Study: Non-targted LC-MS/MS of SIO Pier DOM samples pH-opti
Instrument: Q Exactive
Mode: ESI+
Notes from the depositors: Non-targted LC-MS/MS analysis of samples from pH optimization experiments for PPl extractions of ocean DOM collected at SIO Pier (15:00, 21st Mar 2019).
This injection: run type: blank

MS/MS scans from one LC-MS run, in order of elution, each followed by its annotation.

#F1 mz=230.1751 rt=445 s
mz 86.096 intens 100 "C5H12N+"
mz 93.070 intens 2
mz 99.080 intens 8 "C6H11O+"
mz 107.085 intens 2
mz 121.101 intens 2
mz 132.102 intens 34 "C6H14NO2+ (loss of C6H10O)"
mz 135.117 intens 10 "C10H15+ (loss of C2H9NO3)"
mz 152.143 intens 4 "C10H18N+ (loss of C2H6O3)"
mz 153.127 intens 12 "C10H17O+ (loss of C2H7NO2)"
mz 163.111 intens 2
mz 184.169 intens 22 "C11H22NO+ (loss of CH2O2)"
mz 189.052 intens 2
mz 195.137 intens 4 "C12H19O2+ (loss of H2O + NH3)"
mz 198.149 intens 35 "C11H20NO2+ (loss of CH4O)"
mz 212.164 intens 3
mz 230.174 intens 3 "C12H24NO3+ (precursor)"
Annotation?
Ion C12H24NO3+, likely [M+H]+ of C12H23NO3; structure open.

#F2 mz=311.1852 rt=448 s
mz 97.065 intens 20 "C6H9O+"
mz 123.080 intens 3
mz 137.060 intens 88 "C8H9O2+"
mz 149.096 intens 3
mz 163.112 intens 3
mz 175.112 intens 2
mz 177.091 intens 7 "C11H13O2+"
mz 179.070 intens 100 "C10H11O3+"
mz 191.107 intens 3
mz 197.081 intens 42 "C10H13O4+"
mz 209.116 intens 4 "C12H17O3+"
mz 219.100 intens 5
mz 235.133 intens 2
mz 237.112 intens 19 "C13H17O4+ (loss of C4H10O)"
mz 275.164 intens 4 "C17H23O3+ (loss of 2 H2O)"
mz 293.174 intens 6 "C17H25O4+ (loss of H2O)"
mz 311.183 intens 3 "C17H27O5+ (precursor)"
Annotation?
Ion formula C17H27O5+; adduct and structure open.

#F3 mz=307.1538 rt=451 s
mz 165.091 intens 3
mz 191.070 intens 91 "C11H11O3+"
mz 207.101 intens 3
mz 215.070 intens 6
mz 233.081 intens 100 "C13H13O4+ (loss of C4H10O)"
mz 243.053 intens 2
mz 247.133 intens 15 "C15H19O3+ (loss of C2H4O2)"
mz 289.143 intens 15 "C17H21O4+ (loss of H2O)"
mz 307.152 intens 7 "C17H23O5+ (precursor)"
What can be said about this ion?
Ion C17H23O5+, likely [M+H]+ of C17H22O5; structure open.

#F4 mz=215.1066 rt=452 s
mz 81.070 intens 4 "C6H9+"
mz 83.049 intens 2 "C5H7O+"
mz 85.064 intens 1
mz 95.085 intens 12 "C7H11+"
mz 97.065 intens 2 "C6H9O+"
mz 105.070 intens 3 "C8H9+"
mz 109.101 intens 9
mz 111.044 intens 5 "C6H7O2+"
mz 119.085 intens 2 "C9H11+ (loss of C5H4O2)"
mz 121.100 intens 2
mz 123.080 intens 4 "C8H11O+ (loss of C6H4O)"
mz 123.117 intens 4
mz 131.086 intens 2 "C10H11+ (loss of C4H4O2)"
mz 137.132 intens 2
mz 139.112 intens 2
mz 149.940 intens 2
mz 150.941 intens 2
mz 151.017 intens 2
mz 151.112 intens 5
mz 151.148 intens 9
mz 159.117 intens 38 "C12H15+ (loss of C2O2)"
mz 161.096 intens 2 "C11H13O+ (loss of C3H2O)"
mz 161.132 intens 2
mz 169.122 intens 8
mz 171.080 intens 11 "C12H11O+ (loss of C2H4O)"
mz 179.107 intens 6
mz 187.112 intens 20 "C13H15O+ (loss of CO)"
mz 197.117 intens 8
mz 198.050 intens 5
mz 215.107 intens 100 "C14H15O2+ (precursor)"
Identity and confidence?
Ion formula C14H15O2+; adduct and structure open.

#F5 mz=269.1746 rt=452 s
mz 81.070 intens 4
mz 83.049 intens 16 "C5H7O+"
mz 93.070 intens 3
mz 95.085 intens 5 "C7H11+"
mz 97.065 intens 3
mz 105.070 intens 3
mz 107.086 intens 7 "C8H11+"
mz 109.101 intens 5 "C8H13+"
mz 121.101 intens 10 "C9H13+"
mz 123.081 intens 12 "C8H11O+"
mz 123.117 intens 4
mz 127.075 intens 5 "C7H11O2+"
mz 133.101 intens 7 "C10H13+"
mz 135.080 intens 5 "C9H11O+"
mz 137.095 intens 4 "C9H13O+"
mz 139.112 intens 6 "C9H15O+"
mz 149.096 intens 28 "C10H13O+"
mz 153.091 intens 3
mz 155.070 intens 4 "C8H11O3+"
mz 167.106 intens 13 "C10H15O2+"
mz 173.132 intens 3
mz 177.091 intens 9
mz 185.081 intens 8 "C9H13O4+ (loss of C6H12)"
mz 185.116 intens 4
mz 191.107 intens 3
mz 191.143 intens 3
mz 195.101 intens 100 "C11H15O3+ (loss of C4H10O)"
mz 205.158 intens 4 "C14H21O+ (loss of CH2O2 + H2O)"
mz 213.076 intens 4
mz 213.112 intens 19 "C11H17O4+ (loss of C4H8)"
mz 223.170 intens 3
mz 233.154 intens 4
mz 251.127 intens 6
mz 251.164 intens 20 "C15H23O3+ (loss of H2O)"
mz 251.201 intens 3
mz 269.172 intens 11 "C15H25O4+ (precursor)"
Which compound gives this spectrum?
Ion formula C15H25O4+; adduct and structure open.

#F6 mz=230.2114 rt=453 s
mz 79.055 intens 3
mz 81.070 intens 24 "C6H9+"
mz 83.049 intens 4
mz 83.086 intens 34 "C6H11+"
mz 85.065 intens 5 "C5H9O+"
mz 85.101 intens 6 "C6H13+"
mz 86.060 intens 3
mz 93.070 intens 14 "C7H9+"
mz 95.085 intens 36 "C7H11+"
mz 97.065 intens 15 "C6H9O+"
mz 97.101 intens 42 "C7H13+"
mz 99.080 intens 5 "C6H11O+"
mz 100.076 intens 7 "C5H10NO+"
mz 101.060 intens 3
mz 107.085 intens 20 "C8H11+"
mz 109.101 intens 13 "C8H13+"
mz 111.080 intens 17 "C7H11O+"
mz 111.117 intens 14 "C8H15+"
mz 114.091 intens 5 "C6H12NO+"
mz 115.076 intens 4 "C6H11O2+"
mz 121.101 intens 40 "C9H13+"
mz 123.117 intens 6 "C9H15+"
mz 125.096 intens 16 "C8H13O+"
mz 128.106 intens 4 "C7H14NO+"
mz 129.091 intens 5 "C7H13O2+"
mz 135.117 intens 26 "C10H15+ (loss of C3H13NO2)"
mz 137.133 intens 4
mz 139.112 intens 15
mz 143.107 intens 4
mz 149.133 intens 9 "C11H17+ (loss of C2H11NO2)"
mz 153.127 intens 6 "C10H17O+ (loss of C3H11NO)"
mz 177.164 intens 100 "C13H21+ (loss of 2 H2O + NH3)"
mz 195.174 intens 59 "C13H23O+ (loss of H2O + NH3)"
mz 212.201 intens 34 "C13H26NO+ (loss of H2O)"
mz 213.184 intens 8 "C13H25O2+ (loss of NH3)"
mz 230.211 intens 19 "C13H28NO2+ (precursor)"
Annotation?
Ion formula C13H28NO2+; adduct and structure open.

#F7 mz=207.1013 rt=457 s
mz 81.070 intens 3
mz 93.070 intens 4
mz 97.991 intens 4
mz 105.034 intens 2
mz 107.085 intens 3
mz 109.065 intens 3
mz 109.101 intens 28 "C8H13+ (loss of C4H2O3)"
mz 116.002 intens 3
mz 119.086 intens 4
mz 123.080 intens 3
mz 123.117 intens 2
mz 133.101 intens 2
mz 134.031 intens 3
mz 135.080 intens 3
mz 137.096 intens 36 "C9H13O+ (loss of C3H2O2)"
mz 141.038 intens 12
mz 142.978 intens 2
mz 143.036 intens 3
mz 150.044 intens 17
mz 151.112 intens 5 "C10H15O+ (loss of C2O2)"
mz 153.091 intens 7 "C9H13O2+ (loss of C3H2O)"
mz 155.036 intens 10
mz 159.049 intens 3
mz 161.095 intens 3
mz 161.133 intens 3
mz 164.041 intens 18
mz 165.091 intens 100 "C10H13O2+ (loss of C2H2O)"
mz 173.046 intens 6
mz 173.061 intens 3
mz 175.075 intens 3
mz 178.051 intens 3
mz 179.106 intens 15 "C11H15O2+ (loss of CO)"
mz 187.057 intens 6
mz 189.091 intens 17 "C12H13O2+ (loss of H2O)"
mz 193.086 intens 6 "C11H13O3+ (loss of CH2)"
mz 207.101 intens 10 "C12H15O3+ (precursor)"
Annotation?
Ion formula C12H15O3+; adduct and structure open.

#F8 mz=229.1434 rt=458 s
mz 95.049 intens 4
mz 95.085 intens 3
mz 97.065 intens 8 "C6H9O+"
mz 107.086 intens 3
mz 109.101 intens 2
mz 113.059 intens 3
mz 123.044 intens 12 "C7H7O2+"
mz 123.117 intens 2
mz 125.132 intens 3
mz 137.060 intens 5
mz 141.054 intens 100 "C7H9O3+ (loss of C5H12O)"
mz 147.117 intens 2
mz 153.091 intens 10 "C9H13O2+ (loss of C3H8O2)"
mz 155.070 intens 9 "C8H11O3+ (loss of C4H10O)"
mz 159.065 intens 3
mz 163.940 intens 2
mz 165.128 intens 3
mz 175.111 intens 4 "C12H15O+ (loss of 3 H2O)"
mz 193.122 intens 27 "C12H17O2+ (loss of 2 H2O)"
mz 211.133 intens 90 "C12H19O3+ (loss of H2O)"
mz 229.141 intens 3 "C12H21O4+ (precursor)"
Best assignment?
Ion C12H21O4+, likely [M+H]+ of C12H20O4; structure open.

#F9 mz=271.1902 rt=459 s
mz 81.070 intens 5 "C6H9+"
mz 83.086 intens 14 "C6H11+"
mz 85.065 intens 7 "C5H9O+"
mz 95.086 intens 17 "C7H11+"
mz 97.065 intens 9 "C6H9O+"
mz 101.060 intens 6 "C5H9O2+"
mz 107.085 intens 13 "C8H11+"
mz 109.101 intens 68 "C8H13+"
mz 111.080 intens 7 "C7H11O+"
mz 115.075 intens 16 "C6H11O2+"
mz 119.085 intens 17 "C9H11+"
mz 121.101 intens 10 "C9H13+"
mz 123.117 intens 7 "C9H15+"
mz 125.096 intens 6 "C8H13O+"
mz 125.132 intens 9 "C9H17+"
mz 133.101 intens 9 "C10H13+"
mz 135.080 intens 9 "C9H11O+"
mz 135.117 intens 4 "C10H15+"
mz 137.096 intens 7 "C9H13O+"
mz 143.070 intens 7 "C7H11O3+"
mz 147.117 intens 4 "C11H15+"
mz 149.132 intens 100 "C11H17+"
mz 155.070 intens 6 "C8H11O3+"
mz 159.117 intens 8 "C12H15+"
mz 165.164 intens 9 "C12H21+"
mz 175.148 intens 10 "C13H19+ (loss of C2H8O4)"
mz 177.127 intens 7 "C12H17O+ (loss of C3H10O3)"
mz 189.163 intens 32 "C14H21+ (loss of CH6O4)"
mz 193.159 intens 11 "C13H21O+ (loss of C2H6O3)"
mz 207.174 intens 11 "C14H23O+ (loss of CH2O2 + H2O)"
mz 211.133 intens 10 "C12H19O3+ (loss of C3H8O)"
mz 213.149 intens 5 "C12H21O3+ (loss of C3H6O)"
mz 217.159 intens 23 "C15H21O+ (loss of 3 H2O)"
mz 225.185 intens 11 "C14H25O2+ (loss of CH2O2)"
mz 235.169 intens 17 "C15H23O2+ (loss of 2 H2O)"
mz 253.179 intens 18 "C15H25O3+ (loss of H2O)"
Which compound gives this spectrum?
Ion C15H27O4+, likely [M+H]+ of C15H26O4; structure open.

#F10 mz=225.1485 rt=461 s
mz 81.070 intens 11 "C6H9+"
mz 85.065 intens 15 "C5H9O+"
mz 93.070 intens 6 "C7H9+"
mz 95.085 intens 7 "C7H11+"
mz 97.065 intens 100 "C6H9O+"
mz 99.080 intens 5 "C6H11O+"
mz 101.950 intens 4
mz 107.085 intens 5 "C8H11+"
mz 109.065 intens 44 "C7H9O+"
mz 113.964 intens 4
mz 119.085 intens 8 "C9H11+"
mz 121.101 intens 8 "C9H13+"
mz 123.080 intens 9 "C8H11O+"
mz 123.117 intens 4 "C9H15+"
mz 127.075 intens 35 "C7H11O2+ (loss of C6H10O)"
mz 137.060 intens 9 "C8H9O2+ (loss of C5H12O)"
mz 137.096 intens 12 "C9H13O+ (loss of C4H8O2)"
mz 137.132 intens 3
mz 147.080 intens 3
mz 147.117 intens 7 "C11H15+ (loss of C2H6O3)"
mz 149.132 intens 4
mz 151.075 intens 7 "C9H11O2+ (loss of C4H10O)"
mz 155.070 intens 4
mz 160.971 intens 3
mz 160.987 intens 4
mz 161.132 intens 11 "C12H17+ (loss of CH2O2 + H2O)"
mz 165.091 intens 6 "C10H13O2+ (loss of C3H8O)"
mz 165.127 intens 6 "C11H17O+ (loss of C2H4O2)"
mz 169.086 intens 3
mz 179.143 intens 32 "C12H19O+ (loss of CH2O2)"
mz 182.985 intens 3
mz 189.127 intens 14 "C13H17O+ (loss of 2 H2O)"
mz 201.972 intens 4
mz 207.101 intens 3
mz 207.138 intens 58 "C13H19O2+ (loss of H2O)"
mz 225.148 intens 67 "C13H21O3+ (precursor)"
Which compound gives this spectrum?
Ion formula C13H21O3+; adduct and structure open.

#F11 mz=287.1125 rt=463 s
mz 85.028 intens 11 "C4H5O2+"
mz 95.085 intens 10 "C7H11+"
mz 101.023 intens 11 "C4H5O3+"
mz 107.085 intens 9 "C8H11+"
mz 111.080 intens 5 "C7H11O+"
mz 113.023 intens 8 "C5H5O3+"
mz 119.085 intens 74 "C9H11+"
mz 121.101 intens 5 "C9H13+"
mz 123.080 intens 16 "C8H11O+"
mz 133.101 intens 42 "C10H13+"
mz 135.080 intens 22 "C9H11O+"
mz 137.096 intens 18 "C9H13O+"
mz 149.096 intens 27 "C10H13O+"
mz 151.039 intens 14 "C8H7O3+"
mz 151.076 intens 8 "C9H11O2+"
mz 151.112 intens 5 "C10H15O+"
mz 153.091 intens 6 "C9H13O2+"
mz 155.070 intens 5 "C8H11O3+"
mz 161.096 intens 18 "C11H13O+"
mz 165.091 intens 6 "C10H13O2+"
mz 167.034 intens 66 "C8H7O4+"
mz 169.086 intens 26 "C9H13O3+"
mz 177.091 intens 22 "C11H13O2+"
mz 179.106 intens 27 "C11H15O2+"
mz 181.086 intens 9 "C10H13O3+"
mz 189.091 intens 11 "C12H13O2+ (loss of CH6O5)"
mz 195.102 intens 29 "C11H15O3+ (loss of C2H4O4)"
mz 205.086 intens 37 "C12H13O3+ (loss of CH6O4)"
mz 207.101 intens 28 "C12H15O3+ (loss of CH4O4)"
mz 223.096 intens 100 "C12H15O4+ (loss of CH2O2 + H2O)"
mz 225.112 intens 5 "C12H17O4+ (loss of CH2O3)"
mz 233.081 intens 30 "C13H13O4+ (loss of 3 H2O)"
mz 241.107 intens 26 "C12H17O5+ (loss of CH2O2)"
mz 251.091 intens 93 "C13H15O5+ (loss of 2 H2O)"
mz 269.102 intens 41 "C13H17O6+ (loss of H2O)"
mz 269.174 intens 5
Identity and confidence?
Ion formula C13H19O7+; adduct and structure open.

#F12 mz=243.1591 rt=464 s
mz 81.070 intens 14 "C6H9+"
mz 83.086 intens 6 "C6H11+"
mz 85.065 intens 15 "C5H9O+"
mz 93.070 intens 10 "C7H9+"
mz 95.049 intens 3
mz 95.086 intens 9 "C7H11+"
mz 97.065 intens 100 "C6H9O+"
mz 99.080 intens 7 "C6H11O+"
mz 107.086 intens 6 "C8H11+"
mz 109.065 intens 53 "C7H9O+"
mz 109.101 intens 8 "C8H13+"
mz 119.085 intens 7 "C9H11+"
mz 121.065 intens 3
mz 121.101 intens 8 "C9H13+"
mz 123.080 intens 12 "C8H11O+"
mz 123.117 intens 8 "C9H15+"
mz 127.075 intens 43 "C7H11O2+"
mz 137.060 intens 10
mz 137.096 intens 13 "C9H13O+"
mz 139.075 intens 6 "C8H11O2+"
mz 147.080 intens 5 "C10H11O+ (loss of C3H12O3)"
mz 147.117 intens 8 "C11H15+ (loss of C2H8O4)"
mz 151.075 intens 7
mz 157.086 intens 3
mz 161.132 intens 14 "C12H17+ (loss of CH6O4)"
mz 165.128 intens 6 "C11H17O+ (loss of C2H6O3)"
mz 169.086 intens 8 "C9H13O3+ (loss of C4H10O)"
mz 179.029 intens 3
mz 179.143 intens 36 "C12H19O+ (loss of CH2O2 + H2O)"
mz 189.128 intens 14 "C13H17O+ (loss of 3 H2O)"
mz 197.154 intens 3
mz 200.069 intens 3
mz 207.138 intens 52 "C13H19O2+ (loss of 2 H2O)"
mz 225.148 intens 70 "C13H21O3+ (loss of H2O)"
mz 225.170 intens 4
mz 225.184 intens 3
Which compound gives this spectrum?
Ion C13H23O4+, likely [M+H]+ of C13H22O4; structure open.
